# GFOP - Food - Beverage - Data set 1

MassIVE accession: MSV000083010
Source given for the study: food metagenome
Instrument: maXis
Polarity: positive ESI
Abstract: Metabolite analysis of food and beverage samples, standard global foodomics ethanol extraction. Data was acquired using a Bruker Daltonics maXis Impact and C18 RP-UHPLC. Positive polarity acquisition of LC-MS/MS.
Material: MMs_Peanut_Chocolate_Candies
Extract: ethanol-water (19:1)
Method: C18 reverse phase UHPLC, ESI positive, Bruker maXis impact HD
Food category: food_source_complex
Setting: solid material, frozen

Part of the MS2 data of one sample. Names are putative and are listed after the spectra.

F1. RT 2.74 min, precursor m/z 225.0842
93.0444 56 C5H5N2+
94.0270 56 C5H4NO+
106.0644 36
109.0742 60 C6H9N2+
119.0583 362 C7H7N2+
133.0732 48
134.0837 47
135.0879 64
137.0672 213
137.1056 42 C8H13N2+ loss of C2O4
147.0545 33
147.0890 59
148.0975 42
149.1048 146
161.1044 233
163.1240 51
165.0636 333 C8H9N2O2+ loss of C2H4O2
166.0653 36
179.1141 79
183.0735 999 C8H11N2O3+ loss of C2H2O
184.0768 30
193.0574 139
207.1090 45
211.0665 122
F2. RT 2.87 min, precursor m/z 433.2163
70.0645 36
84.0437 30
112.0841 97
115.0840 80
116.0692 42 C5H10NO2+
120.0781 183
121.0819 20
129.0649 41 C5H9N2O2+
140.0807 44 C6H10N3O+
147.0420 20
154.0602 31
158.0894 35
163.0338 20
166.0837 159
167.0875 19
181.0940 144
182.0972 22
206.0924 39
208.1031 30
209.0911 251 C10H13N2O3+
210.0982 37
223.1154 31
226.1168 61 C10H16N3O3+
227.0992 51
240.1432 87 C10H18N5O2+
245.1219 20
251.1099 95 C11H15N4O3+
252.0961 32
268.1370 122 C11H18N5O3+
269.1210 50 C11H17N4O4+
286.1474 999 C11H20N5O4+
287.1515 151
288.1485 32
305.1582 89 C15H21N4O3+
374.1677 35
433.2163 814 C20H29N6O5+ (precursor)
F3. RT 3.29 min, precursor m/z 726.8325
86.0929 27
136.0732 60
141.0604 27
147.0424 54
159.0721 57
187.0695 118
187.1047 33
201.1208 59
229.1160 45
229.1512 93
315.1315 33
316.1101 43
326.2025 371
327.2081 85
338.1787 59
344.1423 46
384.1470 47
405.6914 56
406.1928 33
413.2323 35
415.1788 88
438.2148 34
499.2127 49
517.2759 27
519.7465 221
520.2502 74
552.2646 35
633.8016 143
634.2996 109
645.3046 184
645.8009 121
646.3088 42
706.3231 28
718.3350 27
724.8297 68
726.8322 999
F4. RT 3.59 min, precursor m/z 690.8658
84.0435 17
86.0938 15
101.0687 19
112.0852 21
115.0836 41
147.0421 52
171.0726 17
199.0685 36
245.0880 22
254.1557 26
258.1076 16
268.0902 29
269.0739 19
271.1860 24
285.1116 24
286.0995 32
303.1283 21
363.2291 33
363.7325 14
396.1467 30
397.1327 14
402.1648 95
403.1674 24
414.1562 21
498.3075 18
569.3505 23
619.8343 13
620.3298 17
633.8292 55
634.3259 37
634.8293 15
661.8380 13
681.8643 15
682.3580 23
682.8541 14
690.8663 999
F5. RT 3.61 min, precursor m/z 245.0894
103.0534 105 C8H7+
115.0488 109 C4H7N2O2+
117.0524 104 C5H9O3+
118.0604 59
121.0604 53
127.0381 52 C6H7O3+
129.0657 70 C5H9N2O2+
130.0633 633 C9H8N+
131.0474 121 C9H7O+
131.0635 108
132.0520 109
132.0789 999 C9H10N+
133.0770 59
140.0458 74
142.0636 353 C10H8N+
154.0687 53
156.0753 101
157.0737 287 C10H9N2+ loss of C3H4O3
158.0564 455
158.0822 216 C10H10N2+•
159.0886 983
160.0718 67
160.0942 109
167.0577 234 C11H7N2+ loss of C2H6O3
171.0967 70
175.0710 54
182.0578 68 C12H8NO+ loss of CH5NO2
185.0695 552 C11H9N2O+ loss of C2H4O2
186.0528 244 C11H8NO2+ loss of C2H5NO
226.0817 76
227.0800 60 C13H11N2O2+ loss of H2O
F6. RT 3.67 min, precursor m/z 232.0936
79.0537 97 C6H7+
91.0521 175
93.0670 31
103.0519 481
105.0681 57 C8H9+
107.0471 124 C7H7O+
115.0532 45 C9H7+
120.0773 73
128.0571 32
130.0631 263 C9H8N+
131.0465 59
131.0699 69
141.0674 67 C11H9+ loss of C2H5NO3
142.0640 72 C10H8N+ loss of C3H6O3
143.0701 223
144.0769 38
147.0449 36
152.0512 38
156.0778 90
157.0787 37
158.0923 114
159.0921 44
160.0758 32
160.0866 48
168.0778 64
170.0751 60
183.0724 39
184.0723 299
185.0744 42
186.0883 999 C12H12NO+ loss of CH2O2
187.0913 61
200.0701 43 C12H10NO2+ loss of CH4O
212.1064 89
216.0624 50 C12H10NO3+ loss of CH4
217.0668 46
232.0934 34 C13H14NO3+ (precursor)
F7. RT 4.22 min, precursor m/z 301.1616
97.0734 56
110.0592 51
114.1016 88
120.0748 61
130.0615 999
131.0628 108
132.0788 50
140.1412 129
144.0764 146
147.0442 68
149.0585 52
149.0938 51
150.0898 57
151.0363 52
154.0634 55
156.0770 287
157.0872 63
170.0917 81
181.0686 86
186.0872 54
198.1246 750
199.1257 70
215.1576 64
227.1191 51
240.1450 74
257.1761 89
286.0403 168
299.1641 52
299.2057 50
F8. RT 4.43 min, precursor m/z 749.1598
177.0504 8 C6H13N2S2+
306.0752 30
458.0691 57
459.0730 16
460.0606 8
498.1940 18
563.1240 14
578.1475 9
579.1566 21
580.1598 6
749.1602 999 C37H37N2O9S3+ (precursor)
F9. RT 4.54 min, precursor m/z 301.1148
120.0788 18
121.0609 11
127.0217 11
131.0465 13
136.0242 67
141.0670 10
150.0390 22
154.0641 11
167.0699 55 C9H11O3+
168.0768 86
169.0744 41 C11H9N2+
178.0622 97 C13H8N+
179.0639 16
181.0718 11
182.0293 116 C7H6N2O4+•
182.0809 12
195.0884 999 C10H13NO3+•
196.0912 116
197.0992 14
199.0609 11
213.0988 50 C13H13N2O+ loss of C3H4O3
214.1005 10
215.0788 24
223.0819 19
241.0940 150 C14H13N2O2+ loss of C2H4O2
242.0945 16
259.1048 140 C14H15N2O3+ loss of C2H2O
260.1050 16
269.0883 110 C15H13N2O3+ loss of CH4O
270.0894 12
287.0990 179 C15H15N2O4+ loss of CH2
288.1020 21
F10. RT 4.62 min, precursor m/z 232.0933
79.0523 68
91.0527 142 C7H7+
103.0516 332
104.0513 18
105.0657 12
107.0456 98
115.0499 23
119.0465 15
120.0779 87
121.0609 11
121.0823 12
128.0584 26
129.0651 24
130.0623 412
131.0477 74 C9H7O+
131.0675 73
141.0667 56
142.0641 77 C10H8N+ loss of C3H6O3
143.0703 168
144.0759 57
146.0551 16
156.0783 86 C11H10N+ loss of C2H4O3
157.0820 15
158.0930 134
167.0704 28
168.0768 48
169.0664 13
174.0518 19
184.0723 240
185.0725 26
186.0883 999 C12H12NO+ loss of CH2O2
187.0921 108
192.0614 42
220.0568 12
F11. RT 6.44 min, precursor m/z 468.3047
86.0941 35
104.1054 223 C5H14NO+
124.9959 67
184.0708 999 C5H15NO4P+
185.0748 63
186.0713 14
258.1064 23
285.2402 40 C17H33O3+
450.2957 39
468.3035 117 C22H47NO7P+ (precursor)
F12. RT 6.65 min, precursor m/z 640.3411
121.0997 16
122.0583 115 C7H8NO+
124.0732 16
134.0563 37
140.0689 115 C7H10NO2+
152.0671 116
153.0719 21
170.0773 52
171.0831 14
188.0893 416 C8H14NO4+
189.0925 52
206.0987 119
220.0334 119 C7H11NO5P+
224.1122 18
250.0464 36
263.2340 20
276.0603 36
294.0714 112
306.2806 14
324.0795 17
337.2709 999 C21H37O3+
338.2746 286
339.2793 25
478.2932 20
538.2911 143
539.2922 67
556.2264 14
556.3007 399 C28H47NO8P+ loss of CH8O4
557.3020 99
558.3033 28
568.2979 16
586.3122 37
587.3127 18
604.3231 71
605.3223 15
640.3389 30 C29H55NO12P+ (precursor)

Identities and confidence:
F1 (225.0842): C10H13N2O4+; most likely C10H12N2O4 as [M+H]+. No structure assigned.
Candidates for C10H12N2O4 [M+H]+, with the chance of each: 2-[(2-methoxycarbonyl-4-pyridinyl)amino]propanoic acid, COC(=O)c1cc(NC(C)C(=O)O)ccn1: 12%; COC(=O)c1ccc(NC(C)C(=O)O)cn1 (in silico): 7%; something else: 81%
F2 (433.2163): C20H29N6O5+; most likely C20H28N6O5 as [M+H]+. No structure assigned. Class: Polypeptides. Confidence 0.97.
Candidates, with the chance of each: N=C(N)NCCCC(NC(=O)C1CCC(=O)N1)C(=O)NC(Cc1ccccc1)C(=O)O as [M+H]+ (in silico): 14%; Glu-Arg-Phe, NC(N)=NCCCC(NC(=O)C(N)CCC(=O)O)C(=O)NC(Cc1ccccc1)C(=O)O as [M+H-H2O]+: 4%; something else: 82%
F3 (726.8325): No confident match or formula.
F4 (690.8658): Unknown.
F5 (245.0894): The ion is C13H13N2O3+. Class: Indoles and derivatives.
Candidates for C13H12N2O3 [M+H]+, with the chance of each: O=C(O)CC(=O)NC=Cc1c[nH]c2ccccc12 (in silico): 5%; 4-(1H-indol-3-yl)-2-oxopyrrolidine-3-carboxylic acid, O=C(O)C1C(=O)NCC1c1c[nH]c2ccccc12: 5%; something else: 90%
F6 (232.0936): C13H14NO3+; most likely C13H13NO3 as [M+H]+. No structure assigned. Class: Carboxylic acids and derivatives. Confidence 0.90.
Candidates for C13H13NO3 [M+H]+, with the chance of each: 2-(furan-2-ylamino)-3-phenylpropanoic acid, O=C(O)C(Cc1ccccc1)Nc1ccco1: 14%; O=C(O)C(Cc1ccccc1)N1CC=CC1=O (in silico): 14%; 2-(but-3-ynoylamino)-3-phenylpropanoic acid, C#CCC(=O)NC(Cc1ccccc1)C(=O)O: 3%; something else: 69%
F7 (301.1616): No confident match or formula.
F8 (749.1598): The ion is C37H37N2O9S3+.
F9 (301.1148): C16H17N2O4+; most likely C16H16N2O4 as [M+H]+. No structure assigned. Class: Carboxylic acids and derivatives. Confidence 1.00.
Candidates for C16H16N2O4 [M+H]+, with the chance of each: COC(=O)c1ccc(NC(Cc2ccccc2)C(=O)O)cn1 (in silico): 22%; something else: 78%
F10 (232.0933): C13H14NO3+; most likely C13H13NO3 as [M+H]+. No structure assigned. Class: Carboxylic acids and derivatives. Confidence 0.92.
Candidates for C13H13NO3 [M+H]+, with the chance of each: 2-(furan-2-ylamino)-3-phenylpropanoic acid, O=C(O)C(Cc1ccccc1)Nc1ccco1: 14%; O=C(O)C(Cc1ccccc1)N1CC=CC1=O (in silico): 14%; 2-(but-3-ynoylamino)-3-phenylpropanoic acid, C#CCC(=O)NC(Cc1ccccc1)C(=O)O: 3%; something else: 69%
F11 (468.3047): Lipid: LPC 14:0 (C22H46NO7P, [M+H]+).
F12 (640.3411): C29H55NO12P+; most likely C29H54NO12P as [M+H]+. No structure assigned. Class: Glycerophospholipids.
Candidates for C29H54NO12P [M+H]+, with the chance of each: CCCCCC=CCC=CCCCCCCCC(=O)OCC(O)COP(=O)(O)OCCNCC1(O)OCC(O)C(O)C1O: 44%; CCCCCC=CCC=CCCCCCCCC(=O)OC(CO)COP(=O)(O)OCCNCC1(O)OCC(O)C(O)C1O: 27%; Hexosyl LPE 18:2, CCCCCC=CCC=CCCCCCCCC(=O)OC(CO)COP(=O)(O)OCCNC1OC(CO)C(O)C(O)C1O: 6%; something else: 23%
